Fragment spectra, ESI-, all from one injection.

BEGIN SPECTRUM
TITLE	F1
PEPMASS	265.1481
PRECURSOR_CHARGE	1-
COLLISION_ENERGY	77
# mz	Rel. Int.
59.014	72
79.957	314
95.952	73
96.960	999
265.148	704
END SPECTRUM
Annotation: Dodecyl sulfate, CCCCCCCCCCCCOS(=O)(=O)O or a close isomer (C12H26O4S, [M-H]-). Class: Organic sulfuric acids and derivatives. Estimated probability 0.91. RT 46 s.
Structure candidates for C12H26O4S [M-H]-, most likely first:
Dodecyl sulfate, CCCCCCCCCCCCOS(=O)(=O)O 0.91
not listed 0.09

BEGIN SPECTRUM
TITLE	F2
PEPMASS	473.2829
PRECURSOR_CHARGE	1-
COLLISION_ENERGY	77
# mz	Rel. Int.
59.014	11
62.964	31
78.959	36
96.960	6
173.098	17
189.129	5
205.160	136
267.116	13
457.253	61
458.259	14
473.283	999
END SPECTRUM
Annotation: C28H42O4P-; most likely C28H43O4P as [M-H]-. No structure assigned. Class: Organic phosphoric acids and derivatives. Estimated probability 0.96. RT 44 s.
Structure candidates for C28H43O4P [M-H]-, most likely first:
bis(2,4-ditert-butylphenyl) hydrogen phosphate, CC(C)(C)c1ccc(OP(=O)(O)Oc2ccc(C(C)(C)C)cc2C(C)(C)C)c(C(C)(C)C)c1 0.46
bis(3,5-ditert-butyl-4-hydroxyphenyl)phosphinic acid, CC(C)(C)c1cc(P(=O)(O)c2cc(C(C)(C)C)c(O)c(C(C)(C)C)c2)cc(C(C)(C)C)c1O 0.09
CC(C)(C)CC(C)(C)c1ccc(OP(=O)(O)Oc2ccc(C(C)(C)CC(C)(C)C)cc2)cc1 0.06
bis(3,5-ditert-butylphenyl) hydrogen phosphate, CC(C)(C)c1cc(OP(=O)(O)Oc2cc(C(C)(C)C)cc(C(C)(C)C)c2)cc(C(C)(C)C)c1 0.03
not listed 0.36

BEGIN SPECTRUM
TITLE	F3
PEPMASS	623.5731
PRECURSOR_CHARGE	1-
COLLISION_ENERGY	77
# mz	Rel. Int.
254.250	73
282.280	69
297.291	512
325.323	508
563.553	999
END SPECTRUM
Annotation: Composition C38H75N2O4-; not identified further. Estimated probability 0.99. RT 41 s.

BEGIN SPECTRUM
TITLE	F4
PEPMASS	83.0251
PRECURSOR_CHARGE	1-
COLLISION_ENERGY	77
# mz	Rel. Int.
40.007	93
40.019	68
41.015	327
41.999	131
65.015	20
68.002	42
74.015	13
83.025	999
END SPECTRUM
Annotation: Composition C3H3N2O-; not identified further. Estimated probability 1.00. RT 37 s.

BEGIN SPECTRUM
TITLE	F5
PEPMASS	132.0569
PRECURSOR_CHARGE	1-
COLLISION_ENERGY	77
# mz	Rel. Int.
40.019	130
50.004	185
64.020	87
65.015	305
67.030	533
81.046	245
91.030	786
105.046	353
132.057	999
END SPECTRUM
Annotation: Composition C7H6N3-; not identified further. Estimated probability 1.00. RT 34 s.

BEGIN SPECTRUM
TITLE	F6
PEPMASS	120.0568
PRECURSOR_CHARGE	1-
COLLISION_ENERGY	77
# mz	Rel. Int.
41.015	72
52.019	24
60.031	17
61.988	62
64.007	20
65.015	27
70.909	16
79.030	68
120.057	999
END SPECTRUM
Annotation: Composition C6H6N3-; not identified further. Estimated probability 0.97. RT 41 s.

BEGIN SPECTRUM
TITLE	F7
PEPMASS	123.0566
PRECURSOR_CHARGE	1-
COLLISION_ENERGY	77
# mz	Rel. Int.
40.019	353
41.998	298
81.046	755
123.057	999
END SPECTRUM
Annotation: C6H7N2O-; most likely C6H8N2O as [M-H]-. No structure assigned. Estimated probability 0.99. RT 39 s.
Structure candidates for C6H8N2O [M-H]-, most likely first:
N-[(E)-1-cyanoprop-1-en-2-yl]acetamide, CC(=O)NC(C)=CC#N 0.08
2,6-dimethyl-5H-pyrimidin-4-one, CC1=NC(C)=NC(=O)C1 0.08
N-(2H-pyrrol-5-yl)acetamide, CC(=O)NC1=NCC=C1 0.05
not listed 0.79

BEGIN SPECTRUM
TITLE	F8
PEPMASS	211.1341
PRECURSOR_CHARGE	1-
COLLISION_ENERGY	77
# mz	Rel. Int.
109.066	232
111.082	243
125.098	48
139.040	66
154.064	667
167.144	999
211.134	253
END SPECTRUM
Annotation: C12H19O3-; most likely C12H20O3 as [M-H]-. No structure assigned. Estimated probability 0.99. RT 44 s.
Structure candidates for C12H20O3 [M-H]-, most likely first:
2-tert-butyl-5,5-dimethyl-4-oxohex-2-enoic acid, CC(C)(C)C(=O)C=C(C(=O)O)C(C)(C)C 0.06
3,3-bis(2-methylpropyl)oxolane-2,5-dione, CC(C)CC1(CC(C)C)CC(=O)OC1=O 0.06
3,5-ditert-butyl-5-hydroxyfuran-2-one, CC(C)(C)C1=CC(O)(C(C)(C)C)OC1=O 0.06
3,4-ditert-butyloxolane-2,5-dione, CC(C)(C)C1C(=O)OC(=O)C1C(C)(C)C 0.03
not listed 0.79

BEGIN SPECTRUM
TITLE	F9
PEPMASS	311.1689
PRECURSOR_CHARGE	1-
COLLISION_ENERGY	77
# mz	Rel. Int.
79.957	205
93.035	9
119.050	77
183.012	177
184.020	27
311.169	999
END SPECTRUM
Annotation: C17H27O3S-; most likely C17H28O3S as [M-H]-. No structure assigned. Class: Benzene and substituted derivatives. Estimated probability 1.00. RT 48 s.
Structure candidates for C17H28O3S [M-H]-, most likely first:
4-undecan-3-ylbenzenesulfonic acid, CCCCCCCCC(CC)c1ccc(S(=O)(=O)O)cc1 0.14
4-undecan-2-ylbenzenesulfonic acid, CCCCCCCCCC(C)c1ccc(S(=O)(=O)O)cc1 0.08
not listed 0.78

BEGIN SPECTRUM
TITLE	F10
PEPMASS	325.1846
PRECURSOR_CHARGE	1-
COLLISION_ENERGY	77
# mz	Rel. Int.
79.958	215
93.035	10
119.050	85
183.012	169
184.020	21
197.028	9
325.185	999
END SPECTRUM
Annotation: C18H29O3S-; most likely C18H30O3S as [M-H]-. No structure assigned. Class: Benzene and substituted derivatives. Estimated probability 0.99. RT 47 s.
Structure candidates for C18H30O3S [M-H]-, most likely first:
4-dodecan-3-ylbenzenesulfonic acid, CCCCCCCCCC(CC)c1ccc(S(=O)(=O)O)cc1 0.14
2-dodecan-3-ylbenzenesulfonic acid, CCCCCCCCCC(CC)c1ccccc1S(=O)(=O)O 0.05
4-dodecan-2-ylbenzenesulfonic acid, CCCCCCCCCCC(C)c1ccc(S(=O)(=O)O)cc1 0.05
not listed 0.76

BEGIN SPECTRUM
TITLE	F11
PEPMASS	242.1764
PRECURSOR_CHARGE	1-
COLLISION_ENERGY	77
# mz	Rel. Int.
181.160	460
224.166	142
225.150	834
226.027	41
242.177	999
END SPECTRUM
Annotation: C13H24NO3-; most likely C13H25NO3 as [M-H]-. No structure assigned. Class: Fatty Acyls. Estimated probability 1.00. RT 43 s.
Structure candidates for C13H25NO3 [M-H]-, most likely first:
13-amino-13-oxotridecanoic acid, NC(=O)CCCCCCCCCCCC(=O)O (in silico) 0.17
not listed 0.83

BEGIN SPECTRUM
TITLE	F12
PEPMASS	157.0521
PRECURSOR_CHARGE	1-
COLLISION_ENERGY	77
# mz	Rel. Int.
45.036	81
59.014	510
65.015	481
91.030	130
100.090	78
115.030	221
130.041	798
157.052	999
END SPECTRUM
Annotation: C8H5N4-; most likely C8H6N4 as [M-H]-. No structure assigned. Estimated probability 0.92. RT 37 s.
Structure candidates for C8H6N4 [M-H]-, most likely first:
[3-(cyanoamino)phenyl]cyanamide, N#CNc1cccc(NC#N)c1 0.05
[2-(cyanoamino)phenyl]cyanamide, N#CNc1ccccc1NC#N 0.05
quinoxaline-2,3-diimine, N=C1N=c2ccccc2=NC1=N 0.05
[4-(cyanoamino)phenyl]cyanamide, N#CNc1ccc(NC#N)cc1 0.04
not listed 0.81

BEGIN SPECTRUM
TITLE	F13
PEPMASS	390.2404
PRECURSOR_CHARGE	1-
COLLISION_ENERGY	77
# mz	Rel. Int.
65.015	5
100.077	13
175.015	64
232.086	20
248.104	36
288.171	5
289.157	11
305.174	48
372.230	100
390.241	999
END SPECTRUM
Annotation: C21H32N3O4-; most likely C21H33N3O4 as [M-H]-. No structure assigned. Estimated probability 0.91. RT 45 s.
Structure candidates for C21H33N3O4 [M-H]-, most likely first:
CC(C)(C)C(=O)Nc1cc(NC(=O)C(C)(C)C)c(O)c(NC(=O)C(C)(C)C)c1 (in silico) 0.14
CC(C)(C)NC(=O)c1cc(NC(=O)C(C)(C)C)c(O)c(NC(=O)C(C)(C)C)c1 0.06
CC(C)(C)NC(=O)c1cc(NC(=O)C(C)(C)C)cc(NC(=O)C(C)(C)C)c1O 0.03
not listed 0.77

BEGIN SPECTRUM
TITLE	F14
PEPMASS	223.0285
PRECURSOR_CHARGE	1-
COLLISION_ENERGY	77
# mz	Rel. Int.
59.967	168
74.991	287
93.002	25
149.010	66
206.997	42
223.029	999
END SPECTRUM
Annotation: Precursor ion composition C7H11O6S-; no structure assigned. RT 41 s.

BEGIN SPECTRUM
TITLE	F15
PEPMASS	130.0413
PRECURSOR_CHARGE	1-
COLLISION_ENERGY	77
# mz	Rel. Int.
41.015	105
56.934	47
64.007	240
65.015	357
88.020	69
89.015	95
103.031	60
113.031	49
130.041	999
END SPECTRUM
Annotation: Composition C7H4N3-; not identified further. Estimated probability 1.00. RT 38 s.

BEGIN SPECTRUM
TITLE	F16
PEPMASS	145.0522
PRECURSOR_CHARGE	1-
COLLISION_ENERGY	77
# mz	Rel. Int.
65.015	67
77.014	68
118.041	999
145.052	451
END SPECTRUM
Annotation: C7H5N4-; most likely C7H6N4 as [M-H]-. No structure assigned. Estimated probability 0.99. RT 34 s.

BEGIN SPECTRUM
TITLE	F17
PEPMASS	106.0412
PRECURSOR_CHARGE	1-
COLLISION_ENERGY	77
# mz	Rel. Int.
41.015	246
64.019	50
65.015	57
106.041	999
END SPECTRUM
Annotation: Composition C5H4N3-; not identified further. Estimated probability 1.00. RT 36 s.

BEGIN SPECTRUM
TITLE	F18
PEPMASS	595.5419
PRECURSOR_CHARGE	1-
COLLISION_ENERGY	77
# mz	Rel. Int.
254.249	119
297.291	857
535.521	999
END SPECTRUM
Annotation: Composition C36H71N2O4-; not identified further. Class: Fatty Acyls. Estimated probability 1.00. RT 41 s.

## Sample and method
Organism: Escherichia coli
Acquired on: Thermo Orbitrap Exploris 240
Run details: strain: clinical isolate; time: 0 h; dose: 4x MIC; material: bacterial cell pellet
Dataset: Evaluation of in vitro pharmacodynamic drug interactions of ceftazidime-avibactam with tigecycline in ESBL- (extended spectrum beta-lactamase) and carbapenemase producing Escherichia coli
